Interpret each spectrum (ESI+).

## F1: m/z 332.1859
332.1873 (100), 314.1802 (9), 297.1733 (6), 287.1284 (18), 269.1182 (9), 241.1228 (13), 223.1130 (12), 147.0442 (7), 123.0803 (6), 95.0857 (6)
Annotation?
Composition C19H26NO4+; not identified further. (p = 1.00). tR 7.7 min.
Peaks: 95.0857 C7H11+ | 123.0803 C8H11O+ | 147.0442 C9H7O2+ | 223.1130 C16H15O+ | 241.1228 C16H17O2+ (C3H9NO2 lost) | 269.1182 C17H17O3+ (C2H9NO lost) | 287.1284 C17H19O4+ (C2H7N lost) | 297.1733 C19H23NO2+• | 332.1873 C19H26NO4+ precursor

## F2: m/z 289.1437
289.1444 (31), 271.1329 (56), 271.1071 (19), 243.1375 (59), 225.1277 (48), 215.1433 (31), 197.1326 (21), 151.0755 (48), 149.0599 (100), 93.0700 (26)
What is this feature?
Composition C17H21O4+; not identified further. (p = 1.00). tR 7.7 min.
Peaks: 93.0700 C7H9+ | 149.0599 C9H9O2+ | 151.0755 C9H11O2+ | 197.1326 C15H17+ (C2H4O4 lost) | 215.1433 C15H19O+ (C2H2O3 lost) | 225.1277 C16H17O+ (CH2O2 + H2O lost) | 243.1375 C16H19O2+ (CH2O2 lost) | 271.1329 C17H19O3+ (H2O lost) | 289.1444 C17H21O4+ precursor

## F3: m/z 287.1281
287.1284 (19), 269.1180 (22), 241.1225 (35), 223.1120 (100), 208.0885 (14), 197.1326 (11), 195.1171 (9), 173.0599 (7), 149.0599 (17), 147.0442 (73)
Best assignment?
Composition C17H19O4+; not identified further. (p = 1.00). tR 7.7 min.
Peaks: 147.0442 C9H7O2+ | 149.0599 C9H9O2+ | 173.0599 C11H9O2+ | 195.1171 C15H15+ (C2H4O4 lost) | 197.1326 C15H17+ (C2H2O4 lost) | 208.0885 C15H12O+• | 223.1120 C16H15O+ (CH2O2 + H2O lost) | 241.1225 C16H17O2+ (CH2O2 lost) | 269.1180 C17H17O3+ (H2O lost) | 287.1284 C17H19O4+ precursor

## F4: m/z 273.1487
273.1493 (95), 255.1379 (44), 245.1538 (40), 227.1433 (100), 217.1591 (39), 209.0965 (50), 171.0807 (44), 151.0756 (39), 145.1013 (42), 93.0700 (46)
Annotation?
Composition C17H21O3+; not identified further. (p = 1.00). tR 7.7 min.
Peaks: 93.0700 C7H9+ | 145.1013 C11H13+ | 151.0756 C9H11O2+ | 171.0807 C12H11O+ | 209.0965 C15H13O+ (C2H8O2 lost) | 217.1591 C15H21O+ (C2O2 lost) | 227.1433 C16H19O+ (CH2O2 lost) | 245.1538 C16H21O2+ (CO lost) | 255.1379 C17H19O2+ (H2O lost) | 273.1493 C17H21O3+ precursor

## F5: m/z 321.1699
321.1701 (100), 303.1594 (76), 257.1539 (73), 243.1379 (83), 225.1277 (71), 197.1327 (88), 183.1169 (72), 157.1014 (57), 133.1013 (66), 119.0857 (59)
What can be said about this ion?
C18H25O5+; most likely C18H24O5 as [M+H]+. No structure assigned. (p = 0.83). tR 7.7 min.
Peaks: 119.0857 C9H11+ | 133.1013 C10H13+ | 157.1014 C12H13+ | 183.1169 C14H15+ | 197.1327 C15H17+ | 225.1277 C16H17O+ (C2H8O4 lost) | 243.1379 C16H19O2+ (C2H6O3 lost) | 257.1539 C17H21O2+ (CH2O2 + H2O lost) | 303.1594 C18H23O4+ (H2O lost) | 321.1701 C18H25O5+ precursor

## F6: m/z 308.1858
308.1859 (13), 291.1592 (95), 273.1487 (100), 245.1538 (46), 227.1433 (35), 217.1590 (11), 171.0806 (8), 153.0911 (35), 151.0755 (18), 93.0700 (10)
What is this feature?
C17H26NO4+; most likely C17H22O4 as [M+NH4]+. No structure assigned. (p = 0.99). tR 7.7 min.
Peaks: 93.0700 C7H9+ | 151.0755 C9H11O2+ | 153.0911 C9H13O2+ | 217.1590 C15H21O+ (C2H5NO3 lost) | 227.1433 C16H19O+ (CH7NO3 lost) | 245.1538 C16H21O2+ (CH5NO2 lost) | 273.1487 C17H21O3+ (H2O + NH3 lost) | 291.1592 C17H23O4+ (NH3 lost) | 308.1859 C17H26NO4+ precursor

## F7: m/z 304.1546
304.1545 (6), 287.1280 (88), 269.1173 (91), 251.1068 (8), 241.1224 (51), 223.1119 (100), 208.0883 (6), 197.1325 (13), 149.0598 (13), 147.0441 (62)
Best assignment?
C17H22NO4+; most likely C17H18O4 as [M+NH4]+. No structure assigned. (p = 0.96). tR 7.8 min.
Peaks: 147.0441 C9H7O2+ | 149.0598 C9H9O2+ | 197.1325 C15H17+ | 223.1119 C16H15O+ (CH7NO3 lost) | 241.1224 C16H17O2+ (CH5NO2 lost) | 251.1068 C17H15O2+ (2 H2O + NH3 lost) | 269.1173 C17H17O3+ (H2O + NH3 lost) | 287.1280 C17H19O4+ (NH3 lost) | 304.1545 C17H22NO4+ precursor

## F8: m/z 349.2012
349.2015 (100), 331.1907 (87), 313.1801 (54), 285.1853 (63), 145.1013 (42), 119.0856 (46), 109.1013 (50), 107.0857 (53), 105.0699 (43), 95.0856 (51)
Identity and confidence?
C20H29O5+; most likely C20H28O5 as [M+H]+. No structure assigned. (p = 0.89). tR 7.8 min.
Peaks: 95.0856 C7H11+ | 105.0699 C8H9+ | 107.0857 C8H11+ | 109.1013 C8H13+ | 119.0856 C9H11+ | 145.1013 C11H13+ | 285.1853 C19H25O2+ (CH2O2 + H2O lost) | 313.1801 C20H25O3+ (2 H2O lost) | 331.1907 C20H27O4+ (H2O lost) | 349.2015 C20H29O5+ precursor

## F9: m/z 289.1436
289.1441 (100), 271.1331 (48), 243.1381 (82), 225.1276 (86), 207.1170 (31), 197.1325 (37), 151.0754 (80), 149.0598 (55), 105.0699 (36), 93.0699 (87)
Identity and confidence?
Composition C17H21O4+; not identified further. (p = 1.00). tR 7.8 min.
Peaks: 93.0699 C7H9+ | 105.0699 C8H9+ | 149.0598 C9H9O2+ | 151.0754 C9H11O2+ | 197.1325 C15H17+ (C2H4O4 lost) | 207.1170 C16H15+ (CH6O4 lost) | 225.1276 C16H17O+ (CH2O2 + H2O lost) | 243.1381 C16H19O2+ (CH2O2 lost) | 271.1331 C17H19O3+ (H2O lost) | 289.1441 C17H21O4+ precursor

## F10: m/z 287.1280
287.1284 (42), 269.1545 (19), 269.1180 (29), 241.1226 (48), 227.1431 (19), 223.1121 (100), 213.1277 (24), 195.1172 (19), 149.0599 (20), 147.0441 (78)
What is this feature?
Composition C17H19O4+; not identified further. (p = 1.00). tR 7.8 min.
Peaks: 147.0441 C9H7O2+ | 149.0599 C9H9O2+ | 195.1172 C15H15+ (C2H4O4 lost) | 213.1277 C15H17O+ (C2H2O3 lost) | 223.1121 C16H15O+ (CH2O2 + H2O lost) | 241.1226 C16H17O2+ (CH2O2 lost) | 269.1180 C17H17O3+ (H2O lost) | 287.1284 C17H19O4+ precursor

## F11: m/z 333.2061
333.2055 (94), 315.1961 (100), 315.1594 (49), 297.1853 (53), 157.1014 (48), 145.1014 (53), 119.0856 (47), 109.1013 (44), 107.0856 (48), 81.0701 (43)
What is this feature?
Composition C20H29O4+; not identified further. (p = 1.00). tR 7.8 min.
Peaks: 81.0701 C6H9+ | 107.0856 C8H11+ | 109.1013 C8H13+ | 119.0856 C9H11+ | 145.1014 C11H13+ | 157.1014 C12H13+ | 297.1853 C20H25O2+ (2 H2O lost) | 315.1961 C20H27O3+ (H2O lost) | 333.2055 C20H29O4+ precursor

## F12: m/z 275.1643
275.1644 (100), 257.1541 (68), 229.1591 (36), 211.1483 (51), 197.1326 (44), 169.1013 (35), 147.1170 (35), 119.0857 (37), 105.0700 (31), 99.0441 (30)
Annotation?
Level 3: related to the [M+H]+ ion of Damsin, C=C1C(=O)OC2C1CCC(C)C1CCC(=O)C12C, with +C2H2 (+26.0157 Da). That gives C17H22O3 ([M+H]+). Treat the relationship as a lead only. tR 7.8 min.
Peaks: 105.0700 C8H9+ | 119.0857 C9H11+ | 147.1170 C11H15+ | 169.1013 C13H13+ | 197.1326 C15H17+ (C2H6O3 lost) | 211.1483 C16H19+ (CH2O2 + H2O lost) | 229.1591 C16H21O+ (CH2O2 lost) | 257.1541 C17H21O2+ (H2O lost) | 275.1644 C17H23O3+ precursor

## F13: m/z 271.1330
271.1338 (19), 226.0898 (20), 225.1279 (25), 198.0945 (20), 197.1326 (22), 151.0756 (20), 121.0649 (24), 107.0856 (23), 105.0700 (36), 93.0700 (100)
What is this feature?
Composition C17H19O3+; not identified further. (p = 1.00). tR 7.8 min.
Peaks: 93.0700 C7H9+ | 105.0700 C8H9+ | 107.0856 C8H11+ | 121.0649 C8H9O+ | 151.0756 C9H11O2+ | 197.1326 C15H17+ (C2H2O3 lost) | 225.1279 C16H17O+ (CH2O2 lost) | 271.1338 C17H19O3+ precursor

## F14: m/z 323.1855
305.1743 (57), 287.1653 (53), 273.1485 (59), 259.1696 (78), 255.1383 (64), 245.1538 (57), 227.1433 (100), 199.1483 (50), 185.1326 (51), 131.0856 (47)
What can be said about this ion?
Composition C18H27O5+; not identified further. (p = 1.00). tR 7.8 min.
Peaks: 131.0856 C10H11+ | 185.1326 C14H17+ | 199.1483 C15H19+ | 227.1433 C16H19O+ (C2H8O4 lost) | 245.1538 C16H21O2+ (C2H6O3 lost) | 255.1383 C17H19O2+ (CH8O3 lost) | 259.1696 C17H23O2+ (CH2O2 + H2O lost) | 273.1485 C17H21O3+ (CH6O2 lost) | 287.1653 C18H23O3+ (2 H2O lost) | 305.1743 C18H25O4+ (H2O lost)

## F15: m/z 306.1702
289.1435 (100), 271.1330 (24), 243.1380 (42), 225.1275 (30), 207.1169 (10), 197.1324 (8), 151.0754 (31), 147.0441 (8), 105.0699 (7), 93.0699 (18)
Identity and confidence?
C17H24NO4+; most likely C17H20O4 as [M+NH4]+. No structure assigned. (p = 0.99). tR 7.9 min.
Peaks: 93.0699 C7H9+ | 105.0699 C8H9+ | 147.0441 C9H7O2+ | 151.0754 C9H11O2+ | 197.1324 C15H17+ | 207.1169 C16H15+ (CH9NO4 lost) | 225.1275 C16H17O+ (CH7NO3 lost) | 243.1380 C16H19O2+ (CH5NO2 lost) | 271.1330 C17H19O3+ (H2O + NH3 lost) | 289.1435 C17H21O4+ (NH3 lost)

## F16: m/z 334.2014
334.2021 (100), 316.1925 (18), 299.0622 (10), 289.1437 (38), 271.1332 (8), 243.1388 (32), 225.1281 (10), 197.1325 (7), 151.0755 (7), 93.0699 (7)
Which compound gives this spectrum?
Composition C19H28NO4+; not identified further. (p = 0.99). tR 7.9 min.
Peaks: 93.0699 C7H9+ | 151.0755 C9H11O2+ | 197.1325 C15H17+ | 225.1281 C16H17O+ | 243.1388 C16H19O2+ (C3H9NO2 lost) | 271.1332 C17H19O3+ (C2H9NO lost) | 289.1437 C17H21O4+ (C2H7N lost) | 334.2021 C19H28NO4+ precursor

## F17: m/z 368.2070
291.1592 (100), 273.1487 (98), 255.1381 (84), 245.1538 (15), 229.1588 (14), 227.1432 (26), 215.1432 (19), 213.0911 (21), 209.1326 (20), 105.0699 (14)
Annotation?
C19H30NO6+; most likely C19H26O6 as [M+NH4]+. No structure assigned. (p = 0.99). tR 7.9 min.
Peaks: 105.0699 C8H9+ | 209.1326 C16H17+ | 215.1432 C15H19O+ | 227.1432 C16H19O+ | 229.1588 C16H21O+ | 245.1538 C16H21O2+ | 255.1381 C17H19O2+ | 273.1487 C17H21O3+ (C2H9NO3 lost) | 291.1592 C17H23O4+ (C2H7NO2 lost)

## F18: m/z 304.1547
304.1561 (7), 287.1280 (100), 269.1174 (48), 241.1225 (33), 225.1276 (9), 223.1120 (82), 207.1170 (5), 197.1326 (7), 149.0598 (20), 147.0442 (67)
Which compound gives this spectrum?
C17H22NO4+; most likely C17H18O4 as [M+NH4]+. No structure assigned. (p = 0.96). tR 7.9 min.
Peaks: 147.0442 C9H7O2+ | 149.0598 C9H9O2+ | 197.1326 C15H17+ | 207.1170 C16H15+ (CH7NO4 lost) | 223.1120 C16H15O+ (CH7NO3 lost) | 225.1276 C16H17O+ (CH5NO3 lost) | 241.1225 C16H17O2+ (CH5NO2 lost) | 269.1174 C17H17O3+ (H2O + NH3 lost) | 287.1280 C17H19O4+ (NH3 lost) | 304.1561 C17H22NO4+ precursor

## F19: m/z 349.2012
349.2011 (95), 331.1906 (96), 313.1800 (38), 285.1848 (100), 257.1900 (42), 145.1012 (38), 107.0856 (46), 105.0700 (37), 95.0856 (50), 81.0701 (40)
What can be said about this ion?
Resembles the [M+H]+ spectrum of 3,8,12,16-tetramethyl-7,18-dioxatricyclo[13.3.0.06,8]octadeca-2,11,15-trien-17-one (CC1=CCCC2(C)OC2CCC(C)=CC2OC(=O)C(C)=C2CC1, m/z 317.2111); the precursor differs by +O2. Likely C20H28O5, observed as [M+H]+. The scaffold is a hypothesis. tR 7.9 min.
Peaks: 81.0701 C6H9+ | 95.0856 C7H11+ | 105.0700 C8H9+ | 107.0856 C8H11+ | 145.1012 C11H13+ | 257.1900 C18H25O+ (C2H4O4 lost) | 285.1848 C19H25O2+ (CH2O2 + H2O lost) | 313.1800 C20H25O3+ (2 H2O lost) | 331.1906 C20H27O4+ (H2O lost) | 349.2011 C20H29O5+ precursor

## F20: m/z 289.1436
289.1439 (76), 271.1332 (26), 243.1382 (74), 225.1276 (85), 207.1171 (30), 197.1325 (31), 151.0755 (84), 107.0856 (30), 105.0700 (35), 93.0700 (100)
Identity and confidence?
Composition C17H21O4+; not identified further. (p = 1.00). tR 7.9 min.
Peaks: 93.0700 C7H9+ | 105.0700 C8H9+ | 107.0856 C8H11+ | 151.0755 C9H11O2+ | 197.1325 C15H17+ (C2H4O4 lost) | 207.1171 C16H15+ (CH6O4 lost) | 225.1276 C16H17O+ (CH2O2 + H2O lost) | 243.1382 C16H19O2+ (CH2O2 lost) | 271.1332 C17H19O3+ (H2O lost) | 289.1439 C17H21O4+ precursor

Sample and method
Source given for the study: environmental samples
Acquired on: Q Exactive
Study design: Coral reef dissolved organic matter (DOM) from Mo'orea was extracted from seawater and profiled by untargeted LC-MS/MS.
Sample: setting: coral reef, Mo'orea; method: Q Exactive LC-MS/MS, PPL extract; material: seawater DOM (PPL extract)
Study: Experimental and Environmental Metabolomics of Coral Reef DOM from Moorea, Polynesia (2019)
